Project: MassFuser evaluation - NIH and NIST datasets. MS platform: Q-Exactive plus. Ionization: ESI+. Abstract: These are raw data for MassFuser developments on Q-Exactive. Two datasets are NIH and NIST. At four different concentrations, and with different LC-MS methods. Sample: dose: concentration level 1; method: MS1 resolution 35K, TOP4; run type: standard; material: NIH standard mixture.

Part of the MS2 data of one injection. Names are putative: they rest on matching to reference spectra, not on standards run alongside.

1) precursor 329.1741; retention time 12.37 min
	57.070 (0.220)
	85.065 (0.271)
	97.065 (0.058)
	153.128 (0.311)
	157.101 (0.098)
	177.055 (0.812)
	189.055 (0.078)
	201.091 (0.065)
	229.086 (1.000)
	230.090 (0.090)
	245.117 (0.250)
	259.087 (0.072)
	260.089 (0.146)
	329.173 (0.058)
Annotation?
Ion C20H25O4+, likely [M+H]+ of C20H24O4; structure open. Class: Coumarins and derivatives. Confidence 0.98.
Annotated peaks: 57.070 = C4H9+; 85.065 = C5H9O+; 97.065 = C6H9O+; 153.128 = C10H17O+ (loss of C10H8O3); 157.101 = C12H13+ (loss of C8H12O4); 177.055 = C10H9O3+ (loss of C10H16O); 189.055 = C11H9O3+ (loss of C9H16O); 201.091 = C13H13O2+ (loss of C7H12O2); 229.086 = C14H13O3+ (loss of C6H12O); 245.117 = C15H17O3+ (loss of C5H8O); 329.173 = C20H25O4+ (precursor)
Chance of each structure for C20H24O4 [M+H]+: Cc1cccc2oc(=O)c3c(c12)OC(C)C3(C)CC(=O)CC(C)C (in silico): 0.16; C=CC(C)(CC(=O)CC(C)C)c1c(O)c2c(C)cccc2oc1=O (in silico): 0.03; Cc1cccc2oc3c(c(=O)c12)C(C)C(C)(CC(=O)CC(C)C)O3 (in silico): 0.03; something else: 0.78

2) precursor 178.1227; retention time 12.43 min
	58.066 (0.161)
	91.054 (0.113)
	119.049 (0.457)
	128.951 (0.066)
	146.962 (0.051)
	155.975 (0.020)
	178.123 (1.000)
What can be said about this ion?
Ion formula C11H16NO+; adduct and structure open. Confidence 1.00.
Annotated peaks: 58.066 = C3H8N+ (loss of C8H8O); 91.054 = C7H7+ (loss of C4H9NO); 119.049 = C8H7O+ (loss of C3H9N); 178.123 = C11H16NO+ (precursor)
Chance of each structure for C11H16NO [M]+: (3-formylphenyl)methyl-trimethylazanium, C[N+](C)(C)Cc1cccc(C=O)c1: 0.34; (2-formylphenyl)methyl-trimethylazanium, C[N+](C)(C)Cc1ccccc1C=O: 0.27; trimethyl(phenacyl)azanium, C[N+](C)(C)CC(=O)c1ccccc1: 0.16; (4-formylphenyl)methyl-trimethylazanium, C[N+](C)(C)Cc1ccc(C=O)cc1: 0.04; something else: 0.19

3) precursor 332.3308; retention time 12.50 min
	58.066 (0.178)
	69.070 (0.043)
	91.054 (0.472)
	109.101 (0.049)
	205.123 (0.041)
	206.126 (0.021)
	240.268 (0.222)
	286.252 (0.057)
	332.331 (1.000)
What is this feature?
Benzyl-dimethyl-tetradecylammonium, CCCCCCCCCCCCCC[N+](C)(C)Cc1ccccc1 or a close isomer (C23H42N, [M]+). Confidence 0.93.
Annotated peaks: 58.066 = C3H8N+; 69.070 = C5H9+; 91.054 = C7H7+; 109.101 = C8H13+; 240.268 = C16H34N+ (loss of C7H8); 332.331 = C23H42N+ (precursor)
Chance of each structure for C23H42N [M]+: Benzyl-dimethyl-tetradecylammonium, CCCCCCCCCCCCCC[N+](C)(C)Cc1ccccc1: 0.93; something else: 0.07

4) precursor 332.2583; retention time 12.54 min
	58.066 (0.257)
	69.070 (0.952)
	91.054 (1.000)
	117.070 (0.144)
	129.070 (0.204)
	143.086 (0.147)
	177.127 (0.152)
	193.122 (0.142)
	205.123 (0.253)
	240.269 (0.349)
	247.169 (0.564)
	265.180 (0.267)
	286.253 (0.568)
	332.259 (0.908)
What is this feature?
Ion formula C21H34NO2+; adduct and structure open. Confidence 0.98.
Annotated peaks: 58.066 = C3H8N+; 69.070 = C5H9+; 91.054 = C7H7+; 117.070 = C9H9+; 129.070 = C10H9+; 143.086 = C11H11+ (loss of C10H23NO2); 177.127 = C12H17O+ (loss of C9H17NO); 193.122 = C12H17O2+ (loss of C9H17N); 205.123 = C13H17O2+ (loss of C8H17N); 247.169 = C16H23O2+ (loss of C5H11N); 286.253 = C20H32N+ (loss of CH2O2); 332.259 = C21H34NO2+ (precursor)

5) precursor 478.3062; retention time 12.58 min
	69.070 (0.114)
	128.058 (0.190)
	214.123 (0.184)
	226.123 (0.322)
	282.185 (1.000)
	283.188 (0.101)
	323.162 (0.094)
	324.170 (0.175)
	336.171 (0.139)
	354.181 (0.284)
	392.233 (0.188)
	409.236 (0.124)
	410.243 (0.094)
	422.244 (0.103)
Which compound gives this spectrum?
Ion C29H40N3O3+, likely [M+H]+ of C29H39N3O3; structure open. Confidence 0.98.
Annotated peaks: 69.070 = C5H9+; 214.123 = C14H16NO+; 226.123 = C15H16NO+; 282.185 = C19H24NO+ (loss of C10H16N2O2); 324.170 = C19H22N3O2+ (loss of C10H18O); 336.171 = C20H22N3O2+ (loss of C9H18O); 354.181 = C20H24N3O3+ (loss of C9H16); 392.233 = C24H30N3O2+ (loss of C5H10O); 409.236 = C24H31N3O3+•; 410.243 = C24H32N3O3+ (loss of C5H8); 422.244 = C25H32N3O3+ (loss of C4H8)

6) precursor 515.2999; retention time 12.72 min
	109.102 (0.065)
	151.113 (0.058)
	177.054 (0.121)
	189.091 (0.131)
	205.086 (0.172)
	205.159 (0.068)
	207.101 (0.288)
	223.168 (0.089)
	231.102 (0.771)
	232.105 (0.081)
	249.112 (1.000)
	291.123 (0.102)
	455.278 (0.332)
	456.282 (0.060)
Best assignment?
Ion formula C30H43O7+; adduct and structure open. Confidence 0.99.
Annotated peaks: 109.102 = C8H13+; 151.113 = C10H15O+; 177.054 = C10H9O3+; 189.091 = C12H13O2+; 205.086 = C12H13O3+; 205.159 = C14H21O+; 207.101 = C12H15O3+; 231.102 = C14H15O3+; 249.112 = C14H17O4+; 291.123 = C16H19O5+; 455.278 = C28H39O5+ (loss of C2H4O2)
Chance of each structure: Cochlioquinone A, CCC(C)C(OC(C)=O)C(C)C1=CC(=O)C2=C(OC3(C)CCC4OC(C(C)(C)O)CCC4(C)C3C2O)C1=O as [M+H-H2O]+: 0.23; Stemphone C, CC=C(C)C(OC(C)=O)C(C)C1=CC(=O)C2=C(OC3(C)CCC4OC(C(C)(C)O)CCC4(C)C3C2)C1=O as [M+H]+: 0.08; something else: 0.69

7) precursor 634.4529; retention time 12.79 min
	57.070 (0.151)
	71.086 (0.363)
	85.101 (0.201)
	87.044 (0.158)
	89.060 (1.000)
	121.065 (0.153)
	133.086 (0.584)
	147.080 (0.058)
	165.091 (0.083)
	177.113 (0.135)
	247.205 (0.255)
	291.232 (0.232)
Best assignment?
Putatively Nonoxynol-9 (C33H60O10, [M+NH4]+): CCCCCCCCCc1ccc(OCCOCCOCCOCCOCCOCCOCCOCCOCCO)cc1.
Annotated peaks: 57.070 = C4H9+ (piece *CCCC); 71.086 = C5H11+ (piece *CCCCC); 85.101 = C6H13+ (piece *CCCCCC); 87.044 = C4H7O2+; 89.060 = C4H9O2+ (piece *CCOCCO); 121.065 = C8H9O+; 133.086 = C6H13O3+ (piece *CCOCCOCCO); 147.080 = C10H11O+; 165.091 = C10H13O2+; 177.113 = C8H17O4+ (piece *CCOCCOCCOCCO); 247.205 = C17H27O+ (piece *CCOc1ccc(CCCCCCCCC)cc1); 291.232 = C19H31O2+ (piece *CCOCCOc1ccc(CCCCCCCCC)cc1)

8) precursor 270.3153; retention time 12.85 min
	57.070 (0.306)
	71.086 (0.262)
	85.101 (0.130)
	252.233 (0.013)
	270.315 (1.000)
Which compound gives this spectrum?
Ion formula C18H40N+; adduct and structure open. Confidence 1.00.
Annotated peaks: 57.070 = C4H9+; 71.086 = C5H11+ (loss of C13H29N); 85.101 = C6H13+ (loss of C12H27N); 270.315 = C18H40N+ (precursor)
